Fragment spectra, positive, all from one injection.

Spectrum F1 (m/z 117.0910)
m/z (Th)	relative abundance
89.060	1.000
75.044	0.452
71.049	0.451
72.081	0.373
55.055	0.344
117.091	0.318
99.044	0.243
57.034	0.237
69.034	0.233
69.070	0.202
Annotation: Ion C6H13O2+, likely [M+H]+ of C6H12O2; structure open. (p = 0.95). Observed at 5 s.
Fragment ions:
  55.055 = C4H7+ (C2H6O2 lost)
  57.034 = C3H5O+ (C3H8O lost)
  69.034 = C4H5O+ (C2H8O lost)
  69.070 = C5H9+ (CH4O2 lost)
  71.049 = C4H7O+ (C2H6O lost)
  75.044 = C3H7O2+ (C3H6 lost)
  89.060 = C4H9O2+ (C2H4 lost)
  117.091 = precursor
Chance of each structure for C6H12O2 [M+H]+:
  0.36 hexanoate, CCCCCC(=O)O
  0.11 2-Methylvaleric Acid, CCCC(C)C(=O)O
  0.05 4-Methylvaleric acid, CC(C)CCC(=O)O
  0.04 2-ethylbutyric acid, CCC(CC)C(=O)O
  0.44 something else

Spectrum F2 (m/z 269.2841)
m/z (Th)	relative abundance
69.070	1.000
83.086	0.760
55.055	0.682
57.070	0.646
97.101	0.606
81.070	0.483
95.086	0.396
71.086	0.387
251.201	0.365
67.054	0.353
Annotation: Ion C18H37O+, likely [M+H]+ of C18H36O; structure open. (p = 0.78). Observed at 6 s.
Fragment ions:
  55.055 = C4H7+
  57.070 = C4H9+
  67.054 = C5H7+
  69.070 = C5H9+
  71.086 = C5H11+ (C13H26O lost)
  81.070 = C6H9+ (C12H28O lost)
  83.086 = C6H11+ (C12H26O lost)
  95.086 = C7H11+ (C11H26O lost)
  97.101 = C7H13+ (C11H24O lost)

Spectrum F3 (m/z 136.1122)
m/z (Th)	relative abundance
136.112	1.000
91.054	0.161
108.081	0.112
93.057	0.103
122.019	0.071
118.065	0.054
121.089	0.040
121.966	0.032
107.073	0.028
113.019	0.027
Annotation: Ion formula C9H14N+; adduct and structure open. (p = 0.99). Observed at 17 s.
Fragment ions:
  91.054 = C7H7+ (C2H7N lost)
  93.057 = C6H7N+•
  107.073 = C7H9N+•
  108.081 = C7H10N+ (C2H4 lost)
  121.089 = C8H11N+•
  136.112 = precursor

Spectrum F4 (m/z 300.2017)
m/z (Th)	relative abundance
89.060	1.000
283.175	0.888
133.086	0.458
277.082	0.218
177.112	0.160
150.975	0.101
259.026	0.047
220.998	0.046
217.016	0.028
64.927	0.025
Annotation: Best structure, with high confidence: Hexaethylene glycol, OCCOCCOCCOCCOCCOCCO (C12H26O7, [M+NH4]+). (p = 0.92). Observed at 134 s.
Fragment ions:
  89.060 = C4H9O2+ (*CCOCCO)
  133.086 = C6H13O3+ (*CCOCCOCCO)
  283.175 = C12H27O7+ (NH3 lost)
Chance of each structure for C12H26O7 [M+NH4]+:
  0.92 Hexaethylene glycol, OCCOCCOCCOCCOCCOCCO
  0.08 something else

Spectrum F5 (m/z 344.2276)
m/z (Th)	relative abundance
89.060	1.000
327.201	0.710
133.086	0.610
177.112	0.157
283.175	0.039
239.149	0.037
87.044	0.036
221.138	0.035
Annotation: Best structure, with high confidence: heptaethylene glycol, OCCOCCOCCOCCOCCOCCOCCO (C14H30O8, [M+NH4]+). Class: Organooxygen compounds. (p = 0.96). Observed at 135 s.
Fragment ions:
  89.060 = C4H9O2+ (*CCOCCO)
  133.086 = C6H13O3+ (*CCOCCOCCO)
  177.112 = C8H17O4+ (*CCOCCOCCOCCO)
  327.201 = C14H31O8+ (NH3 lost)
Chance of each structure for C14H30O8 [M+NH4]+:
  0.96 heptaethylene glycol, OCCOCCOCCOCCOCCOCCOCCO
  0.04 something else

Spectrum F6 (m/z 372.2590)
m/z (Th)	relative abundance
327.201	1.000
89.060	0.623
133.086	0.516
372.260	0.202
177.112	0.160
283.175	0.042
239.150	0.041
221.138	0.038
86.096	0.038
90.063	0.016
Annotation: Ion C16H38NO8+, likely [M+NH4]+ of C16H34O8; structure open. Class: Organooxygen compounds. (p = 0.95). Observed at 136 s.
Fragment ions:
  89.060 = C4H9O2+
  133.086 = C6H13O3+
  177.112 = C8H17O4+ (C8H21NO4 lost)
  239.150 = C10H23O6+ (C6H15NO2 lost)
  283.175 = C12H27O7+ (C4H11NO lost)
  327.201 = C14H31O8+ (C2H7N lost)
  372.260 = precursor
Chance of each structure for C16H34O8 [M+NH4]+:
  0.20 CCOCCOCCOCCOCCOCCOCCOCCO
  0.80 something else

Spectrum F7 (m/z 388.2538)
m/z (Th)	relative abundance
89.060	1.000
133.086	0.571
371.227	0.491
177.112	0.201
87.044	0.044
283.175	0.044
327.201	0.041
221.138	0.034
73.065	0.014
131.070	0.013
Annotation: Best structure, with high confidence: Octaethylene glycol, OCCOCCOCCOCCOCCOCCOCCOCCO (C16H34O9, [M+NH4]+). (p = 0.92). Observed at 137 s.
Fragment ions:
  87.044 = C4H7O2+
  89.060 = C4H9O2+ (*CCOCCO)
  133.086 = C6H13O3+ (*CCOCCOCCO)
  177.112 = C8H17O4+ (*CCOCCOCCOCCO)
  283.175 = C12H27O7+ (*OCCOCCOCCOCCOCCOCCO)
  327.201 = C14H31O8+ (*OCCOCCOCCOCCOCCOCCOCCO)
  371.227 = C16H35O9+ (NH3 lost)
Chance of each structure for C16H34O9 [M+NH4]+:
  0.92 Octaethylene glycol, OCCOCCOCCOCCOCCOCCOCCOCCO
  0.08 something else

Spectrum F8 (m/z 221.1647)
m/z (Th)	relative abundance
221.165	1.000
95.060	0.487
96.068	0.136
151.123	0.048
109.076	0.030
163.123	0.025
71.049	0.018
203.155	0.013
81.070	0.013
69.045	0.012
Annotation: Ion C13H21N2O+, likely [M+H]+ of C13H20N2O; structure open. (p = 0.89). Observed at 137 s.
Fragment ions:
  95.060 = C5H7N2+ (C8H14O lost)
  109.076 = C6H9N2+ (C7H12O lost)
  151.123 = C9H15N2+ (C4H6O lost)
  163.123 = C10H15N2+ (C3H6O lost)
  221.165 = precursor

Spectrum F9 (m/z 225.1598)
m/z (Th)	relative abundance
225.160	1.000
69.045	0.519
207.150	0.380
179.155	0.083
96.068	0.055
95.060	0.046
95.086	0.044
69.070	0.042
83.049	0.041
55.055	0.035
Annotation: Ion formula C12H21N2O2+; adduct and structure open. (p = 0.99). Observed at 138 s.
Fragment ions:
  55.055 = C4H7+ (C8H14N2O2 lost)
  69.045 = C3H5N2+ (C9H16O2 lost)
  69.070 = C5H9+ (C7H12N2O2 lost)
  83.049 = C5H7O+ (C7H14N2O lost)
  95.060 = C5H7N2+ (C7H14O2 lost)
  95.086 = C7H11+ (C5H10N2O2 lost)
  179.155 = C11H19N2+ (CH2O2 lost)
  207.150 = C12H19N2O+ (H2O lost)
  225.160 = precursor
Chance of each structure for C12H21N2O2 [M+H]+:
  0.38 9-(1H-imidazol-3-ium-3-yl)nonanoic acid, O=C(O)CCCCCCCC[n+]1cc[nH]c1
  0.62 something else

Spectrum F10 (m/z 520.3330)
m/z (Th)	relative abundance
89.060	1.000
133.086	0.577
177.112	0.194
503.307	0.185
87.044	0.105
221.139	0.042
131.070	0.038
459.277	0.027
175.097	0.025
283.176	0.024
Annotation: C22H46O12, seen as [M+NH4]+. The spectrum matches undecaethylene glycol, OCCOCCOCCOCCOCCOCCOCCOCCOCCOCCOCCO (MSI level 2). Belongs to Organic oxygen compounds > Organooxygen compounds. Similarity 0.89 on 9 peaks. Observed at 140 s.
Fragment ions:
  87.044 = C4H7O2+
  89.060 = C4H9O2+ (*CCOCCO)
  131.070 = C6H11O3+
  133.086 = C6H13O3+ (*CCOCCOCCO)
  175.097 = C8H15O4+
  177.112 = C8H17O4+ (*CCOCCOCCOCCO)
  221.139 = C10H21O5+ (*CCOCCOCCOCCOCCO)
  503.307 = C22H47O12+ (NH3 lost)

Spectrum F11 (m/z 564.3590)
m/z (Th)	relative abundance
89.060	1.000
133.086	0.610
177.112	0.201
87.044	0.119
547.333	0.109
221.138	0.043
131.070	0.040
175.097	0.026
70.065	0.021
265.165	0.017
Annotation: [M+NH4]+ of dodecaethylene glycol (C24H50O13); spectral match. OCCOCCOCCOCCOCCOCCOCCOCCOCCOCCOCCOCCO. Observed at 141 s.
Fragment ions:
  87.044 = C4H7O2+
  89.060 = C4H9O2+ (*CCOCCO)
  131.070 = C6H11O3+
  133.086 = C6H13O3+ (*CCOCCOCCO)
  175.097 = C8H15O4+
  177.112 = C8H17O4+ (*CCOCCOCCOCCO)
  221.138 = C10H21O5+ (*CCOCCOCCOCCOCCO)
  265.165 = C12H25O6+ (*CCOCCOCCOCCOCCOCCO)
  547.333 = C24H51O13+ (NH3 lost)

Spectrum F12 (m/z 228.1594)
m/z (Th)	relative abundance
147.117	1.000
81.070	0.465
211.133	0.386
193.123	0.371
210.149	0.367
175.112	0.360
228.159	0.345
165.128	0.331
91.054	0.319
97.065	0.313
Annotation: Ion formula C12H22NO3+; adduct and structure open. (p = 1.00). Observed at 141 s.
Fragment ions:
  81.070 = C6H9+ (C6H13NO3 lost)
  91.054 = C7H7+ (C5H15NO3 lost)
  97.065 = C6H9O+ (C6H13NO2 lost)
  147.117 = C11H15+ (CH7NO3 lost)
  165.128 = C11H17O+ (CH5NO2 lost)
  175.112 = C12H15O+ (2 H2O + NH3 lost)
  193.123 = C12H17O2+ (H2O + NH3 lost)
  210.149 = C12H20NO2+ (H2O lost)
  211.133 = C12H19O3+ (NH3 lost)
  228.159 = precursor

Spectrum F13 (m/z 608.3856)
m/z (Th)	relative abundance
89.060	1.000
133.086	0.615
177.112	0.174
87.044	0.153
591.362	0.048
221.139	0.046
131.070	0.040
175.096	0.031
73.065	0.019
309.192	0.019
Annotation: C26H54O14, [M+NH4]+: HO-PEG13-OH or an isomer (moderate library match). OCCOCCOCCOCCOCCOCCOCCOCCOCCOCCOCCOCCOCCO. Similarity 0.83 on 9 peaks. Observed at 141 s.
Fragment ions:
  73.065 = C4H9O+
  87.044 = C4H7O2+
  89.060 = C4H9O2+
  133.086 = C6H13O3+
  177.112 = C8H17O4+
  221.139 = C10H21O5+

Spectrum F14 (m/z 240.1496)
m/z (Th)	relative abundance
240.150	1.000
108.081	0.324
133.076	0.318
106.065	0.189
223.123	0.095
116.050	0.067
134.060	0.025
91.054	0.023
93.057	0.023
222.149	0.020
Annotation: Level 2: Ditolylguanidine | C15H17N3 | [M+H]+ | c1ccc(C)c(NC(=N)Nc2ccccc2C)c1. Compound class: Benzenoids > Benzene and substituted derivatives. Observed at 147 s.
Fragment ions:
  91.054 = C7H7+ (*c1ccccc1C)
  106.065 = C7H8N+ (*Nc1ccccc1C)
  108.081 = C7H10N+ (*Nc1ccccc1C)
  116.050 = C8H6N+ (C7H12N2 lost)
  133.076 = C8H9N2+ (*C(=N)Nc1ccccc1C)
  223.123 = C15H15N2+ (NH3 lost)
  240.150 = precursor

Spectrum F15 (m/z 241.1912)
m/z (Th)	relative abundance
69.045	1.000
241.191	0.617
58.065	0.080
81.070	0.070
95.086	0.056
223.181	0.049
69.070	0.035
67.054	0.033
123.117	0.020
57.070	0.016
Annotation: Ion formula C13H25N2O2+; adduct and structure open. (p = 0.98). Observed at 148 s.
Fragment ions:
  58.065 = C3H8N+ (C10H17NO2 lost)
  69.045 = C3H5N2+ (C10H20O2 lost)
  81.070 = C6H9+ (C7H16N2O2 lost)
  95.086 = C7H11+ (C6H14N2O2 lost)
  223.181 = C13H23N2O+ (H2O lost)
  241.191 = precursor

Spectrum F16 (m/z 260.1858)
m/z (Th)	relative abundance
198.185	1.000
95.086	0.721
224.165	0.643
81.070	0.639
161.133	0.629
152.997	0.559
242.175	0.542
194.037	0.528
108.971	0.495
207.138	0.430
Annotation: Ion formula C13H26NO4+; adduct and structure open. (p = 0.99). Observed at 149 s.
Fragment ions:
  81.070 = C6H9+ (C7H17NO4 lost)
  95.086 = C7H11+ (C6H15NO4 lost)
  161.133 = C12H17+ (CH9NO4 lost)
  198.185 = C12H24NO+ (CH2O3 lost)
  207.138 = C13H19O2+ (2 H2O + NH3 lost)
  224.165 = C13H22NO2+ (2 H2O lost)
  242.175 = C13H24NO3+ (H2O lost)

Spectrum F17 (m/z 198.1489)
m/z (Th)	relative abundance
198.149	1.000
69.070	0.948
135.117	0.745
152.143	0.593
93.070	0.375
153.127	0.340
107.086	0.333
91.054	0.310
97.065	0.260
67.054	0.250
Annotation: Ion formula C11H20NO2+; adduct and structure open. (p = 1.00). Observed at 150 s.
Fragment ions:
  67.054 = C5H7+ (C6H13NO2 lost)
  69.070 = C5H9+ (C6H11NO2 lost)
  91.054 = C7H7+ (C4H13NO2 lost)
  93.070 = C7H9+ (C4H11NO2 lost)
  97.065 = C6H9O+ (C5H11NO lost)
  107.086 = C8H11+ (C3H9NO2 lost)
  135.117 = C10H15+ (CH5NO2 lost)
  152.143 = C10H18N+ (CH2O2 lost)
  153.127 = C10H17O+ (CH3NO lost)
  198.149 = precursor

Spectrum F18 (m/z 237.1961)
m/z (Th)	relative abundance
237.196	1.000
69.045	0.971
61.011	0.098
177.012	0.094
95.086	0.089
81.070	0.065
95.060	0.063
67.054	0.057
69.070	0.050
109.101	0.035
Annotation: Ion C14H25N2O+, likely [M+H]+ of C14H24N2O; structure open. (p = 0.93). Observed at 154 s.
Fragment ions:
  67.054 = C5H7+ (C9H18N2O lost)
  69.045 = C3H5N2+ (C11H20O lost)
  69.070 = C5H9+ (C9H16N2O lost)
  81.070 = C6H9+ (C8H16N2O lost)
  95.060 = C5H7N2+ (C9H18O lost)
  95.086 = C7H11+ (C7H14N2O lost)
  237.196 = precursor

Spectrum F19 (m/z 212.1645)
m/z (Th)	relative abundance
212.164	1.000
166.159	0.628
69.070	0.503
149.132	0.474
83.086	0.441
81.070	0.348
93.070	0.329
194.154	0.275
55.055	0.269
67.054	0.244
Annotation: Level 3: related to the [M+H-H2O]+ ion of Dodecanedioic acid, O=C(O)CCCCCCCCCCC(=O)O, with +HN -O (-0.9840 Da). (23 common, 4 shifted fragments) Ion formula C12H22NO2+. Treat the relationship as a lead only. Observed at 154 s.
Fragment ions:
  55.055 = C4H7+ (C8H15NO2 lost)
  67.054 = C5H7+ (C7H15NO2 lost)
  69.070 = C5H9+ (C7H13NO2 lost)
  81.070 = C6H9+ (C6H13NO2 lost)
  83.086 = C6H11+ (C6H11NO2 lost)
  93.070 = C7H9+ (C5H13NO2 lost)
  149.132 = C11H17+ (CH5NO2 lost)
  166.159 = C11H20N+ (CH2O2 lost)
  212.164 = precursor

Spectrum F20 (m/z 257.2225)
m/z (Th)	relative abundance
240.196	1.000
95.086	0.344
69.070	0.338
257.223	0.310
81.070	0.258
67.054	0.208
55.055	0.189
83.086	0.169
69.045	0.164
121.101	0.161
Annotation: Ion C14H29N2O2+, likely [M+H]+ of C14H28N2O2; structure open. Class: Fatty Acyls. (p = 0.74). Observed at 157 s.
Fragment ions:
  55.055 = C4H7+
  67.054 = C5H7+ (C9H22N2O2 lost)
  69.045 = C3H5N2+ (C11H24O2 lost)
  69.070 = C5H9+ (C9H20N2O2 lost)
  81.070 = C6H9+ (C8H20N2O2 lost)
  83.086 = C6H11+ (C8H18N2O2 lost)
  95.086 = C7H11+ (C7H18N2O2 lost)
  121.101 = C9H13+ (C5H16N2O2 lost)
  240.196 = C14H26NO2+ (NH3 lost)
  257.223 = precursor
Chance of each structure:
  0.47 tetradecanediamide, NC(=O)CCCCCCCCCCCCC(N)=O as [M+H]+
  0.11 13-cyanotridecanoic acid, N#CCCCCCCCCCCCCC(=O)O as [M+NH4]+
  0.42 something else

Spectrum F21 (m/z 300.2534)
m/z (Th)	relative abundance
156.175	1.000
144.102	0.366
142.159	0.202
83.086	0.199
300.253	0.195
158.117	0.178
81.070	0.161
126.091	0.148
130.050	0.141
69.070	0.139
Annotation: Ion formula C17H34NO3+; adduct and structure open. (p = 0.97). Observed at 157 s.
Fragment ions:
  69.070 = C5H9+
  81.070 = C6H9+
  83.086 = C6H11+
  126.091 = C7H12NO+ (C10H22O2 lost)
  130.050 = C5H8NO3+ (C12H26 lost)
  142.159 = C9H20N+ (C8H14O3 lost)
  144.102 = C7H14NO2+ (C10H20O lost)
  156.175 = C10H22N+ (C7H12O3 lost)
  158.117 = C8H16NO2+ (C9H18O lost)
  300.253 = precursor

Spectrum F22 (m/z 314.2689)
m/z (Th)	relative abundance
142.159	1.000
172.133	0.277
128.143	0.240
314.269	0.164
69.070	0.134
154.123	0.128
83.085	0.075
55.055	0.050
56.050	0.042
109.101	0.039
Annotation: Ion formula C18H36NO3+; adduct and structure open. (p = 0.93). Observed at 158 s.
Fragment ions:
  55.055 = C4H7+
  56.050 = C3H6N+
  69.070 = C5H9+
  83.085 = C6H11+
  128.143 = C8H18N+ (C10H18O3 lost)
  142.159 = C9H20N+ (C9H16O3 lost)
  154.123 = C9H16NO+ (C9H20O2 lost)
  172.133 = C9H18NO2+ (C9H18O lost)
  314.269 = precursor

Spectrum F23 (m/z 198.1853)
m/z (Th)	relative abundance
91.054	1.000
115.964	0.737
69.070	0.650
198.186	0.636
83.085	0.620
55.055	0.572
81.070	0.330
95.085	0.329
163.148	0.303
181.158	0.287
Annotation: Ion formula C12H24NO+; adduct and structure open. (p = 1.00). Observed at 160 s.
Fragment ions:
  55.055 = C4H7+ (C8H17NO lost)
  69.070 = C5H9+ (C7H15NO lost)
  81.070 = C6H9+ (C6H15NO lost)
  83.085 = C6H11+ (C6H13NO lost)
  91.054 = C7H7+ (C5H17NO lost)
  95.085 = C7H11+ (C5H13NO lost)
  163.148 = C12H19+ (H2O + NH3 lost)
  181.158 = C12H21O+ (NH3 lost)
  198.186 = precursor

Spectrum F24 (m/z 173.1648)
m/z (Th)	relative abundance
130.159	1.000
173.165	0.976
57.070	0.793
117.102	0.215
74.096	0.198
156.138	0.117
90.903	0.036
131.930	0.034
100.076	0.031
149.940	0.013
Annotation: Ion C9H21N2O+, likely [M+H]+ of C9H20N2O; structure open. Class: Organic carbonic acids and derivatives. (p = 1.00). Observed at 160 s.
Fragment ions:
  57.070 = C4H9+ (C5H12N2O lost)
  74.096 = C4H12N+ (C5H9NO lost)
  117.102 = C5H13N2O+ (C4H8 lost)
  130.159 = C8H20N+ (HNCO lost)
  156.138 = C9H18NO+ (NH3 lost)
  173.165 = precursor
Chance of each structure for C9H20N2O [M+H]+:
  0.26 1,1-dibutylurea, CCCCN(CCCC)C(N)=O
  0.74 something else

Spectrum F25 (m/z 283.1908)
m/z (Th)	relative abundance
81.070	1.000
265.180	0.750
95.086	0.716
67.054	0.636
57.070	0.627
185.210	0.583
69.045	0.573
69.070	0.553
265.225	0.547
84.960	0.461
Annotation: Ion C16H27O4+; neutral C16H26O4, RDBE 4; structure open. Observed at 166 s.
Fragment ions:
  57.070 = C4H9+
  67.054 = C5H7+
  69.070 = C5H9+
  81.070 = C6H9+
  95.086 = C7H11+ (C9H16O4 lost)
  265.180 = C16H25O3+ (H2O lost)

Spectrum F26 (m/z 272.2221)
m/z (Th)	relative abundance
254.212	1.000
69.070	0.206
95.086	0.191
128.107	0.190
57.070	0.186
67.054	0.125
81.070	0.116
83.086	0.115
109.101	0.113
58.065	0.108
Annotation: Ion C15H30NO3+, likely [M+H]+ of C15H29NO3; structure open. (p = 0.71). Observed at 166 s.
Fragment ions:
  57.070 = C4H9+
  58.065 = C3H8N+
  67.054 = C5H7+
  69.070 = C5H9+
  81.070 = C6H9+ (C9H21NO3 lost)
  83.086 = C6H11+ (C9H19NO3 lost)
  95.086 = C7H11+ (C8H19NO3 lost)
  109.101 = C8H13+ (C7H17NO3 lost)
  128.107 = C7H14NO+ (C8H16O2 lost)
  254.212 = C15H28NO2+ (H2O lost)
Chance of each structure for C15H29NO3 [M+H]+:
  0.11 15-amino-15-oxopentadecanoic acid, NC(=O)CCCCCCCCCCCCCC(=O)O (in silico)
  0.06 N-Dodecanoyl-N-methylglycine, CCCCCCCCCCCC(=O)N(C)CC(=O)O
  0.83 something else

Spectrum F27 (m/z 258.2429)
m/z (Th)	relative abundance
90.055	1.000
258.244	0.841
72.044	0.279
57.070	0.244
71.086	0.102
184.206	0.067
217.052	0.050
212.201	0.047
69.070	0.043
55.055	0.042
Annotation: Ion C15H32NO2+, likely [M+H]+ of C15H31NO2; structure open. (p = 0.93). Observed at 168 s.
Fragment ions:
  55.055 = C4H7+
  57.070 = C4H9+
  69.070 = C5H9+ (C10H23NO2 lost)
  71.086 = C5H11+ (C10H21NO2 lost)
  72.044 = C3H6NO+ (C12H26O lost)
  90.055 = C3H8NO2+ (C12H24 lost)
  184.206 = C12H26N+ (C3H6O2 lost)
  212.201 = C13H26NO+ (C2H6O lost)
  258.244 = precursor

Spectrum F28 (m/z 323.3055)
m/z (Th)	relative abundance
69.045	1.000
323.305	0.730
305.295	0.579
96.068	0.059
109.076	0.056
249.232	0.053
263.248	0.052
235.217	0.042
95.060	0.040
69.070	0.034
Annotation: Ion C20H39N2O+, likely [M+H]+ of C20H38N2O; structure open. (p = 0.73). Observed at 170 s.
Fragment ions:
  69.045 = C3H5N2+
  95.060 = C5H7N2+
  109.076 = C6H9N2+
  235.217 = C15H27N2+ (C5H12O lost)
  249.232 = C16H29N2+ (C4H10O lost)
  263.248 = C17H31N2+ (C3H8O lost)
  305.295 = C20H37N2+ (H2O lost)
  323.305 = precursor

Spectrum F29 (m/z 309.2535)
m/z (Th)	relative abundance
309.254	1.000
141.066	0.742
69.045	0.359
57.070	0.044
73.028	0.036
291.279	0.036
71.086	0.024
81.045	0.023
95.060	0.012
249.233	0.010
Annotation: Tentative composition C18H33N2O2+. (p = 0.58). Observed at 171 s.
Fragment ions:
  57.070 = C4H9+
  69.045 = C3H5N2+
  73.028 = C3H5O2+
  141.066 = C6H9N2O2+ (C12H24 lost)
  309.254 = precursor

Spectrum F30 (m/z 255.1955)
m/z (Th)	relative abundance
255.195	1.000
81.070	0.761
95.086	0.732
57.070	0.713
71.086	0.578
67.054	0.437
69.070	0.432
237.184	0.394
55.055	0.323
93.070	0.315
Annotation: Ion formula C15H27O3+; adduct and structure open. (p = 1.00). Observed at 172 s.
Fragment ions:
  55.055 = C4H7+
  57.070 = C4H9+ (C11H18O3 lost)
  67.054 = C5H7+ (C10H20O3 lost)
  69.070 = C5H9+ (C10H18O3 lost)
  71.086 = C5H11+ (C10H16O3 lost)
  81.070 = C6H9+ (C9H18O3 lost)
  93.070 = C7H9+ (C8H18O3 lost)
  95.086 = C7H11+ (C8H16O3 lost)
  237.184 = C15H25O2+ (H2O lost)
  255.195 = precursor
Chance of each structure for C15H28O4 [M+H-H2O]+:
  0.12 CCCCCCCCCC(=O)CCC(O)CC(=O)O (in silico)
  0.03 5-[(1S)-1,5-dihydroxyundecyl]oxolan-2-one, CCCCCCC(O)CCCC(O)C1CCC(=O)O1
  0.85 something else

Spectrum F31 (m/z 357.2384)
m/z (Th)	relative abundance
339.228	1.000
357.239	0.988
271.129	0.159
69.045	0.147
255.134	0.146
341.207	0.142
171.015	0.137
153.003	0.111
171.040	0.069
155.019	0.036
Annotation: Formula C18H32N2O5 ([M+H]+), rings plus double bonds: 4. No structure assigned. Observed at 173 s.
Fragment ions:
  69.045 = C3H5N2+
  171.040 = C6H7N2O4+ (C12H26O lost)
  255.134 = C12H19N2O4+ (C6H14O lost)
  271.129 = C12H19N2O5+ (C6H14 lost)
  339.228 = C18H31N2O4+ (H2O lost)
  341.207 = C17H29N2O5+ (CH4 lost)
  357.239 = precursor

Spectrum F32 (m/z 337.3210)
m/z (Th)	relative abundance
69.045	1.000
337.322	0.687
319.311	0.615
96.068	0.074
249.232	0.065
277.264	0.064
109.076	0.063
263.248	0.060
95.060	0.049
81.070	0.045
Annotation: Tentative composition C21H41N2O+. (p = 0.83). Observed at 173 s.
Fragment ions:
  69.045 = C3H5N2+
  81.070 = C6H9+
  95.060 = C5H7N2+
  109.076 = C6H9N2+
  249.232 = C16H29N2+ (C5H12O lost)
  263.248 = C17H31N2+ (C4H10O lost)
  277.264 = C18H33N2+ (C3H8O lost)
  319.311 = C21H39N2+ (H2O lost)
  337.322 = precursor

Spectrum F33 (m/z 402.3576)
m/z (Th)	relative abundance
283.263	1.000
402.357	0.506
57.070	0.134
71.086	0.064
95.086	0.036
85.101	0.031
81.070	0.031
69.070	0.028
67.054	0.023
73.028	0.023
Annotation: Ion formula C23H48NO4+; adduct and structure open. (p = 0.99). Observed at 175 s.
Fragment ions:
  57.070 = C4H9+
  71.086 = C5H11+
  283.263 = C18H35O2+ (C5H13NO2 lost)
  402.357 = precursor

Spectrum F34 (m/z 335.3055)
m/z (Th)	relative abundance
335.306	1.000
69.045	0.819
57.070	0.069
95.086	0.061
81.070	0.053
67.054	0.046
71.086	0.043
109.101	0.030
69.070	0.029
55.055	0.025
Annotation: Ion formula C21H39N2O+; adduct and structure open. (p = 0.99). Observed at 177 s.
Fragment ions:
  57.070 = C4H9+
  67.054 = C5H7+
  69.045 = C3H5N2+
  71.086 = C5H11+
  81.070 = C6H9+
  95.086 = C7H11+
  335.306 = precursor

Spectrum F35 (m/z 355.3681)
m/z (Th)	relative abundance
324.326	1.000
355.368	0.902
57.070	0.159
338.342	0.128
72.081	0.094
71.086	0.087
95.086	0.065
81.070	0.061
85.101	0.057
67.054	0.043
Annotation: Ion C22H47N2O+, likely [M+H]+ of C22H46N2O; structure open. (p = 0.94). Observed at 179 s.
Fragment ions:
  57.070 = C4H9+
  67.054 = C5H7+
  71.086 = C5H11+
  72.081 = C4H10N+
  81.070 = C6H9+
  85.101 = C6H13+
  95.086 = C7H11+
  324.326 = C21H42NO+ (CH5N lost)
  338.342 = C22H44NO+ (NH3 lost)
  355.368 = precursor
Chance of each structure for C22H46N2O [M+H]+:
  0.16 N-[3-(methylamino)propyl]octadecanamide, CCCCCCCCCCCCCCCCCC(=O)NCCCNC
  0.84 something else

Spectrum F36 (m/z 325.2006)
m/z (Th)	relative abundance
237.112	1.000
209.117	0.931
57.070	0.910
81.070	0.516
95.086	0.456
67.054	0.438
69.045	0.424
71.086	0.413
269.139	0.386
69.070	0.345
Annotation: Tentative composition C18H29O5+. (p = 0.76). Observed at 180 s.
Fragment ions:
  57.070 = C4H9+
  67.054 = C5H7+
  69.070 = C5H9+
  71.086 = C5H11+
  81.070 = C6H9+
  95.086 = C7H11+
  209.117 = C12H17O3+ (C6H12O2 lost)
  237.112 = C13H17O4+ (C5H12O lost)
  269.139 = C14H21O5+ (C4H8 lost)

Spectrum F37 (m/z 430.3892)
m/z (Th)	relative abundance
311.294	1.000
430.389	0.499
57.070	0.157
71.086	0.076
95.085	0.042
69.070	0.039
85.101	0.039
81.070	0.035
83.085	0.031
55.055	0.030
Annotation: Ion formula C25H52NO4+; adduct and structure open. Class: Fatty Acyls. (p = 0.93). Observed at 180 s.
Fragment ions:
  57.070 = C4H9+
  71.086 = C5H11+
  95.085 = C7H11+
  311.294 = C20H39O2+ (C5H13NO2 lost)
  430.389 = precursor

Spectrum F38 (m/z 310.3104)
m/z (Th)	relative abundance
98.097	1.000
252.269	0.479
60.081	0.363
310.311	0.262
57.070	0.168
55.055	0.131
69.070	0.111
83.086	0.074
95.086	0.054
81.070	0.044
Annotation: Tentative composition C20H40NO+. (p = 0.76). Observed at 180 s.
Fragment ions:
  55.055 = C4H7+
  57.070 = C4H9+
  60.081 = C3H10N+
  69.070 = C5H9+
  81.070 = C6H9+
  83.086 = C6H11+
  95.086 = C7H11+
  98.097 = C6H12N+
  252.269 = C17H34N+ (C3H6O lost)
  310.311 = precursor

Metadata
Acquired on: Q Exactive
Sample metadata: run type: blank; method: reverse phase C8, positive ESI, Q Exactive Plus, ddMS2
Study: Mice GIMap Large-Intestine Positive
Repository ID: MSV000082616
